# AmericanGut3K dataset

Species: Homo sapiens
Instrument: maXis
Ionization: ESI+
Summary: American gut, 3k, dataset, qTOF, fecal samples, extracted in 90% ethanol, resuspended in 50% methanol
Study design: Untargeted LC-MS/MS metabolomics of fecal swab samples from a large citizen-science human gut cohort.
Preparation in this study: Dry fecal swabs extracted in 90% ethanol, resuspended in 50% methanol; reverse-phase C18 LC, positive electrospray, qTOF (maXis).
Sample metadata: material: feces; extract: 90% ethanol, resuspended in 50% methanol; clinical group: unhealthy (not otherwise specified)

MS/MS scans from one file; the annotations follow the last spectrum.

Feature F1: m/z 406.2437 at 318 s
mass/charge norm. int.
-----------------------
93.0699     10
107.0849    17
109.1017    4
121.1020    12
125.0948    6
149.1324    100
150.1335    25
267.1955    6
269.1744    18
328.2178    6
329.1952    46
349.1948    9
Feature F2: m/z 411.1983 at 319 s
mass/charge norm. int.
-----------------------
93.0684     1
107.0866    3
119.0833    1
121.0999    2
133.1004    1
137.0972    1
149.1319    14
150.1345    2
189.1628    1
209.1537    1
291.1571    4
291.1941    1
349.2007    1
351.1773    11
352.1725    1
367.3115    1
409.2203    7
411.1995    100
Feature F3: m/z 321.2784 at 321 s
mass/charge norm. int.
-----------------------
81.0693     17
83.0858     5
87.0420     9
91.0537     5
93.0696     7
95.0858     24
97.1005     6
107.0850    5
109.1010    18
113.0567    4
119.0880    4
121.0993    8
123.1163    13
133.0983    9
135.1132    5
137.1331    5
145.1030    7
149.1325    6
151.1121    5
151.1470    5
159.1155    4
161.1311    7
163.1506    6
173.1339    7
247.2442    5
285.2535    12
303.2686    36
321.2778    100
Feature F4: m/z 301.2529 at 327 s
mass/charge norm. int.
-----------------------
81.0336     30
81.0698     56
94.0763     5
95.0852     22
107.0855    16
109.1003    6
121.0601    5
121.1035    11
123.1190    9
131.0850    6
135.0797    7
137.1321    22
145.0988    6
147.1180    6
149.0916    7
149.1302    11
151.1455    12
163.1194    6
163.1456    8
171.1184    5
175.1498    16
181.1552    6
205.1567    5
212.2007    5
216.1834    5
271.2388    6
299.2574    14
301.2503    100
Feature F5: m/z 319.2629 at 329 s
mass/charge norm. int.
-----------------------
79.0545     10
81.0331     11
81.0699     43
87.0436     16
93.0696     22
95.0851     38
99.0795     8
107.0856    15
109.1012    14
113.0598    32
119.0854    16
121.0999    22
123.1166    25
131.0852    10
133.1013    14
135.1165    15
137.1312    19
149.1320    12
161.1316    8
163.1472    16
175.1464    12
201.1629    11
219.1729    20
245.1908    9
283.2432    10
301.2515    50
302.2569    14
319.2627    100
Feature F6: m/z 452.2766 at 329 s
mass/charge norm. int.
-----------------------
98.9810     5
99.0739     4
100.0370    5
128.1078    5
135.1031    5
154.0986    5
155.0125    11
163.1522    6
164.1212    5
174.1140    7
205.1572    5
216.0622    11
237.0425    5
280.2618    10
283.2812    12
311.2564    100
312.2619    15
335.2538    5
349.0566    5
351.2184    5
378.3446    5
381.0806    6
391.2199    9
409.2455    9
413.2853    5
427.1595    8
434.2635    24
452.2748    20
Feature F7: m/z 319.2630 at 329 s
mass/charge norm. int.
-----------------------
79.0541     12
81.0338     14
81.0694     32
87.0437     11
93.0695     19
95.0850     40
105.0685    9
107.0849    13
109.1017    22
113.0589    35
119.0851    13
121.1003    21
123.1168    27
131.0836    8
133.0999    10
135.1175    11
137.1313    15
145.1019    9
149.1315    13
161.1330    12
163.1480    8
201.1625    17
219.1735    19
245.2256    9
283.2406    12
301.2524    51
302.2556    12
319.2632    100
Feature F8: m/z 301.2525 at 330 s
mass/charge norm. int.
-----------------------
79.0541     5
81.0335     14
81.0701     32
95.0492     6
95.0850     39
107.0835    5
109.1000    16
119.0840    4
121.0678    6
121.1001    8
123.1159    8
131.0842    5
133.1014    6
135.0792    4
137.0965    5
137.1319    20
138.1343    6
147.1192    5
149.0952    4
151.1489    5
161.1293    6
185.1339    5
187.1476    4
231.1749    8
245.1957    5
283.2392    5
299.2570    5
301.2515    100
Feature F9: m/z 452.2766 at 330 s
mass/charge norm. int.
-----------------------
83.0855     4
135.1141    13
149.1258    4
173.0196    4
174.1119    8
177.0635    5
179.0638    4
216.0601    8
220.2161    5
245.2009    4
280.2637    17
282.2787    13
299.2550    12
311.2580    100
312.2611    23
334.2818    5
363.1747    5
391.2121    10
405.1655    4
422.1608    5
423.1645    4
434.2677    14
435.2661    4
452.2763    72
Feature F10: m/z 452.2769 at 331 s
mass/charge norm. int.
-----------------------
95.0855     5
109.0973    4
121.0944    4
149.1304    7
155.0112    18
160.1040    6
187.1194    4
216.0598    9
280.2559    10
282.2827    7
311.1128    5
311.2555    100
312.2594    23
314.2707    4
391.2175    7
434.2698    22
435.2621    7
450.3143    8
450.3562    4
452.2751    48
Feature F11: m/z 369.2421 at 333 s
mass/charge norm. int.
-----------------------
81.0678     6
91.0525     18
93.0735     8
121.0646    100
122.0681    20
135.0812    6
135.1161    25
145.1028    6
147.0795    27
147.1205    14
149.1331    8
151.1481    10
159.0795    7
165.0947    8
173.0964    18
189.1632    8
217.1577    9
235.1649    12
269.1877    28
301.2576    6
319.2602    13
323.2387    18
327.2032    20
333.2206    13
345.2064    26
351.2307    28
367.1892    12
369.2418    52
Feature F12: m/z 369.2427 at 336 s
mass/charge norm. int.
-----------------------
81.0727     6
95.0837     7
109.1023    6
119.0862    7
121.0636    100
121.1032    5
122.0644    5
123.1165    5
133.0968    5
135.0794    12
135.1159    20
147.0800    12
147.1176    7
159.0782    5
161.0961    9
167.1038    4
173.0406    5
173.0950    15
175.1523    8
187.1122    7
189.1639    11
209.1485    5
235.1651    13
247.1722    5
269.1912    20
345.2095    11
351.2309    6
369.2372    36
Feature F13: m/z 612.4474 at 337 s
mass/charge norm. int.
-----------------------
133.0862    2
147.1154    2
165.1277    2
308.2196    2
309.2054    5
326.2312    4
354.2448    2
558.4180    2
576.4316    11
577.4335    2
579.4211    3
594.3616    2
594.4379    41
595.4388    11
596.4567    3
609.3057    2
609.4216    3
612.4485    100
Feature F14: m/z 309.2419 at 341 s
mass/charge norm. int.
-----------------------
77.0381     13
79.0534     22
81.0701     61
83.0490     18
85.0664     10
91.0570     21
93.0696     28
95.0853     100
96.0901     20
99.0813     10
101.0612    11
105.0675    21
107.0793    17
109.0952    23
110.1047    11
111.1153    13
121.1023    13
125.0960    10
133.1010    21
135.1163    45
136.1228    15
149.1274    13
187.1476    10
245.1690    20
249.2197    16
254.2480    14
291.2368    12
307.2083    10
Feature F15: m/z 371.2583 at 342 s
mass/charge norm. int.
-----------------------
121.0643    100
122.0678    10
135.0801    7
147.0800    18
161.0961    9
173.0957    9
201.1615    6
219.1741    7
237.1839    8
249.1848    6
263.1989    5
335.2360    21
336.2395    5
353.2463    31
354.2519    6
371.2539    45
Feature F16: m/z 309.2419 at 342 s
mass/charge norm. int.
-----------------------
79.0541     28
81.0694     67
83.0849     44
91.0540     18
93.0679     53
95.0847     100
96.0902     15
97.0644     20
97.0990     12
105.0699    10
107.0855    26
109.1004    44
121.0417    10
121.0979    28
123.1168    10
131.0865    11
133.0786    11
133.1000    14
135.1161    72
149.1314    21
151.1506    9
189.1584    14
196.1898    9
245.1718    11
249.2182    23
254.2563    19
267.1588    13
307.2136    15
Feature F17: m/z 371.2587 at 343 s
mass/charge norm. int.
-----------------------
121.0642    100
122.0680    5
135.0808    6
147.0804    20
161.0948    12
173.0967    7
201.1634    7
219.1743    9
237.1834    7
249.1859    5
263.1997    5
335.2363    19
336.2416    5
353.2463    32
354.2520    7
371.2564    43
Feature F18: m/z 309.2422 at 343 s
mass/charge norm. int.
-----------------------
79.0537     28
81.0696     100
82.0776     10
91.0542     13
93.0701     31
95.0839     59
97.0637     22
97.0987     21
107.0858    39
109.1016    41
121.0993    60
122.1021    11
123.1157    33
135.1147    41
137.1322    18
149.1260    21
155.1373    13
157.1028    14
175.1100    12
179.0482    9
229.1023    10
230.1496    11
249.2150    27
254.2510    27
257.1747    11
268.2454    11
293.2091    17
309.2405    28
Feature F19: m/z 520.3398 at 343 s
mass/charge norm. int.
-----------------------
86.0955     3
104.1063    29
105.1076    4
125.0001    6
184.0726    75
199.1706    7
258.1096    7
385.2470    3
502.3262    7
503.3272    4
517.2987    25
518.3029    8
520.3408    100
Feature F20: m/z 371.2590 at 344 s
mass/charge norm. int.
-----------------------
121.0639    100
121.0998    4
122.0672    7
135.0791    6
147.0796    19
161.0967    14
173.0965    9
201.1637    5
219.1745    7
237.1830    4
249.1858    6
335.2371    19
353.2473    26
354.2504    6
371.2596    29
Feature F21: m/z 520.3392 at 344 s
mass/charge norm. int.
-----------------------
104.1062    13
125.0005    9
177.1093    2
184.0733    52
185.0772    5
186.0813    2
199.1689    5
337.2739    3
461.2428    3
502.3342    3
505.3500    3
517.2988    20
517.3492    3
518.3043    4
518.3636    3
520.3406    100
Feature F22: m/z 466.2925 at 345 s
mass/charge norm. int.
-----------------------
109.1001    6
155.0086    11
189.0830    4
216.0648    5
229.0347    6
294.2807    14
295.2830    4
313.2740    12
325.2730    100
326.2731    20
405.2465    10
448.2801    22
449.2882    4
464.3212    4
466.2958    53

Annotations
F1 (406.2437): Likely formula C19H32O8 ([M+NH4]+, ion C19H36NO8+). Likely class: Carboxylic acids and derivatives.
Peak formulas, by exact mass: 329.1952: C17H29O6+ loss of C2H7NO2; 269.1744: C15H25O4+; 267.1955: C16H27O3+; 149.1324: C11H17+; 125.0948: C8H13O+; 109.1017: C8H13+; 107.0849: C8H11+; 93.0699: C7H9+
F2 (411.1983): Likely formula C19H32O8 ([M+Na]+, ion C19H32NaO8+). Likely class: Carboxylic acids and derivatives.
Peak formulas, by exact mass: 411.1995: C19H32NaO8+ precursor; 351.1773: C17H28NaO6+ loss of C2H4O2; 291.1941: C18H27O3+; 209.1537: C13H21O2+; 189.1628: C14H21+; 149.1319: C11H17+; 133.1004: C10H13+; 121.0999: C9H13+
F3 (321.2784): Composition C21H37O2+; not identified further.
Peak formulas, by exact mass: 321.2778: C21H37O2+ precursor; 303.2686: C21H35O+ loss of H2O; 161.1311: C12H17+; 159.1155: C12H15+; 151.1470: C11H19+; 151.1121: C10H15O+; 149.1325: C11H17+; 123.1163: C9H15+; 109.1010: C8H13+; 107.0850: C8H11+; 97.1005: C7H13+; 95.0858: C7H11+; 93.0696: C7H9+; 91.0537: C7H7+; 83.0858: C6H11+; 81.0693: C6H9+
F4 (301.2529): Composition C21H33O+; not identified further.
Peak formulas, by exact mass: 301.2503: C21H33O+ precursor; 205.1567: C14H21O+ loss of C7H12; 137.1321: C10H17+; 135.0797: C9H11O+; 131.0850: C10H11+; 109.1003: C8H13+; 107.0855: C8H11+; 95.0852: C7H11+; 81.0698: C6H9+; 81.0336: C5H5O+
F5 (319.2629): Composition C21H35O2+; not identified further.
Peak formulas, by exact mass: 319.2627: C21H35O2+ precursor; 301.2515: C21H33O+ loss of H2O; 219.1729: C15H23O+; 201.1629: C15H21+; 175.1464: C13H19+; 163.1472: C12H19+; 161.1316: C12H17+; 149.1320: C11H17+; 137.1312: C10H17+; 135.1165: C10H15+; 133.1013: C10H13+; 131.0852: C10H11+; 123.1166: C9H15+; 121.0999: C9H13+; 119.0854: C9H11+; 113.0598: C6H9O2+; 109.1012: C8H13+; 107.0856: C8H11+; 99.0795: C6H11O+; 95.0851: C7H11+; 93.0696: C7H9+; 87.0436: C4H7O2+; 81.0699: C6H9+; 81.0331: C5H5O+; 79.0545: C6H7+
F6 (452.2766): [M+H]+ of LPE 16:1, C21H42NO7P (rule-based lipid annotation). Double-bond position and branching are not determined.
Peak formulas, by exact mass: 452.2748: C21H43NO7P+ precursor; 434.2635: C21H41NO6P+ loss of H2O; 311.2564: C19H35O3+; 280.2618: C18H34NO+; 216.0622: C5H15NO6P+; 205.1572: C14H21O+
F7 (319.2630): Composition C21H35O2+; not identified further.
Peak formulas, by exact mass: 319.2632: C21H35O2+ precursor; 301.2524: C21H33O+ loss of H2O; 283.2406: C21H31+ loss of 2 H2O; 245.2256: C18H29+ loss of C3H6O2; 219.1735: C15H23O+; 201.1625: C15H21+; 163.1480: C12H19+; 149.1315: C11H17+; 137.1313: C10H17+; 133.0999: C10H13+; 123.1168: C9H15+; 121.1003: C9H13+; 119.0851: C9H11+; 113.0589: C6H9O2+; 109.1017: C8H13+; 107.0849: C8H11+; 105.0685: C8H9+; 95.0850: C7H11+; 93.0695: C7H9+; 87.0437: C4H7O2+; 81.0694: C6H9+; 81.0338: C5H5O+; 79.0541: C6H7+
F8 (301.2525): Composition C21H33O+; not identified further. Possibly an in-source product of F5.
Peak formulas, by exact mass: 301.2515: C21H33O+ precursor; 283.2392: C21H31+ loss of H2O; 231.1749: C16H23O+ loss of C5H10; 187.1476: C14H19+; 149.0952: C10H13O+; 137.1319: C10H17+; 137.0965: C9H13O+; 135.0792: C9H11O+; 133.1014: C10H13+; 131.0842: C10H11+; 123.1159: C9H15+; 121.1001: C9H13+; 119.0840: C9H11+; 109.1000: C8H13+; 95.0850: C7H11+; 95.0492: C6H7O+; 81.0701: C6H9+; 81.0335: C5H5O+; 79.0541: C6H7+
F9 (452.2766): Lipid: LPE 16:1 (C21H42NO7P, [M+H]+).
Peak formulas, by exact mass: 452.2763: C21H43NO7P+ precursor; 434.2677: C21H41NO6P+ loss of H2O; 311.2580: C19H35O3+; 299.2550: C18H35O3+; 282.2787: C18H36NO+; 280.2637: C18H34NO+; 174.1119: C8H16NO3+; 173.0196: C3H10O6P+; 83.0855: C6H11+
F10 (452.2769): Lipid: LPE 16:1 (C21H42NO7P, [M+H]+).
Peak formulas, by exact mass: 452.2751: C21H43NO7P+ precursor; 311.2555: C19H35O3+; 95.0855: C7H11+
F11 (369.2421): Likely formula C24H32O3 ([M+H]+, ion C24H33O3+). Likely class: Steroids and steroid derivatives.
Ranked candidates for C24H32O3 [M+H]+: CC(C=CC(=O)O)C1CCC2C3CCC4=CC(=O)C=CC4(C)C3CCC12C (0.47); other (0.53)
Peak formulas, by exact mass: 369.2418: C24H33O3+ precursor; 351.2307: C24H31O2+ loss of H2O; 333.2206: C24H29O+ loss of 2 H2O; 269.1877: C19H25O+; 217.1577: C15H21O+; 189.1632: C14H21+; 173.0964: C12H13O+; 159.0795: C11H11O+; 151.1481: C11H19+; 147.0795: C10H11O+; 135.1161: C10H15+; 121.0646: C8H9O+
F12 (369.2427): Likely formula C24H32O3 ([M+H]+, ion C24H33O3+). Likely class: Steroids and steroid derivatives.
Ranked candidates for C24H32O3 [M+H]+: CC(C=CC(=O)O)C1CCC2C3CCC4=CC(=O)C=CC4(C)C3CCC12C (0.47); other (0.53)
Peak formulas, by exact mass: 369.2372: C24H33O3+ precursor; 351.2309: C24H31O2+ loss of H2O; 189.1639: C14H21+; 187.1122: C13H15O+; 173.0950: C12H13O+; 161.0961: C11H13O+; 147.0800: C10H11O+; 135.1159: C10H15+; 135.0794: C9H11O+; 123.1165: C9H15+; 121.0636: C8H9O+
F13 (612.4474): Likely formula C34H61NO8 ([M+H]+, ion C34H62NO8+).
Peak formulas, by exact mass: 612.4485: C34H62NO8+ precursor; 594.4379: C34H60NO7+ loss of H2O; 326.2312: C18H32NO4+; 309.2054: C18H29O4+; 308.2196: C18H30NO3+; 165.1277: C11H17O+; 147.1154: C11H15+
F14 (309.2419): Composition C19H33O3+; not identified further.
Peak formulas, by exact mass: 249.2197: C17H29O+ loss of C2H4O2; 135.1163: C10H15+; 133.1010: C10H13+; 125.0960: C8H13O+; 95.0853: C7H11+; 93.0696: C7H9+; 83.0490: C5H7O+; 81.0701: C6H9+; 79.0534: C6H7+; 77.0381: C6H5+
F15 (371.2583): Composition C24H35O3+; not identified further. Likely class: Steroids and steroid derivatives.
Peak formulas, by exact mass: 371.2539: C24H35O3+ precursor; 353.2463: C24H33O2+ loss of H2O; 335.2360: C24H31O+ loss of 2 H2O; 263.1989: C17H27O2+; 249.1848: C16H25O2+; 237.1839: C15H25O2+; 219.1741: C15H23O+; 173.0957: C12H13O+; 161.0961: C11H13O+; 147.0800: C10H11O+; 135.0801: C9H11O+; 121.0643: C8H9O+
F16 (309.2419): Level 3: related to the [M+H-H2O]+ ion of Avocadene 1-acetate, C=CCCCCCCCCCCCC(O)CC(O)COC(C)=O, with -H2 (-2.0157 Da). 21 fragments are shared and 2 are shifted. That gives C19H33O3+. Treat the relationship as a lead only.
Peak formulas, by exact mass: 149.1314: C11H17+; 135.1161: C10H15+; 133.1000: C10H13+; 123.1168: C9H15+; 109.1004: C8H13+; 107.0855: C8H11+; 105.0699: C8H9+; 97.0644: C6H9O+; 95.0847: C7H11+; 91.0540: C7H7+; 83.0849: C6H11+; 81.0694: C6H9+; 79.0541: C6H7+
F17 (371.2587): Composition C24H35O3+; not identified further. Likely class: Steroids and steroid derivatives.
Peak formulas, by exact mass: 371.2564: C24H35O3+ precursor; 353.2463: C24H33O2+ loss of H2O; 335.2363: C24H31O+ loss of 2 H2O; 263.1997: C17H27O2+; 237.1834: C15H25O2+; 219.1743: C15H23O+; 201.1634: C15H21+; 161.0948: C11H13O+; 147.0804: C10H11O+; 135.0808: C9H11O+; 121.0642: C8H9O+
F18 (309.2422): Composition C19H33O3+; not identified further.
Peak formulas, by exact mass: 309.2405: C19H33O3+ precursor; 293.2091: C18H29O3+ loss of CH4; 137.1322: C10H17+; 123.1157: C9H15+; 109.1016: C8H13+; 107.0858: C8H11+; 97.0637: C6H9O+; 93.0701: C7H9+; 91.0542: C7H7+; 81.0696: C6H9+; 79.0537: C6H7+
F19 (520.3398): Lipid: LPC 18:2 (C26H50NO7P, [M+H]+).
Peak formulas, by exact mass: 520.3408: C26H51NO7P+ precursor; 502.3262: C26H49NO6P+ loss of H2O; 385.2470: C21H38O4P+; 258.1096: C8H21NO6P+; 184.0726: C5H15NO4P+; 125.0001: C2H6O4P+; 104.1063: C5H14NO+; 86.0955: C5H12N+
F20 (371.2590): Composition C24H35O3+; not identified further. Likely class: Steroids and steroid derivatives.
Peak formulas, by exact mass: 371.2596: C24H35O3+ precursor; 353.2473: C24H33O2+ loss of H2O; 335.2371: C24H31O+ loss of 2 H2O; 237.1830: C15H25O2+; 219.1745: C15H23O+; 201.1637: C15H21+; 173.0965: C12H13O+; 147.0796: C10H11O+; 135.0791: C9H11O+; 121.0998: C9H13+; 121.0639: C8H9O+
F21 (520.3392): [M+H]+ of LPC 18:2, C26H50NO7P (rule-based lipid annotation). Double-bond position and branching are not determined.
Peak formulas, by exact mass: 520.3406: C26H51NO7P+ precursor; 337.2739: C21H37O3+; 199.1689: C12H23O2+; 184.0733: C5H15NO4P+; 104.1062: C5H14NO+
F22 (466.2925): LPE 17:1, C22H44NO7P, [M+H]+; lysophosphatidylethanolamine by its class-specific fragments.
Peak formulas, by exact mass: 466.2958: C22H45NO7P+ precursor; 448.2801: C22H43NO6P+ loss of H2O; 325.2730: C20H37O3+; 313.2740: C19H37O3+; 109.1001: C8H13+
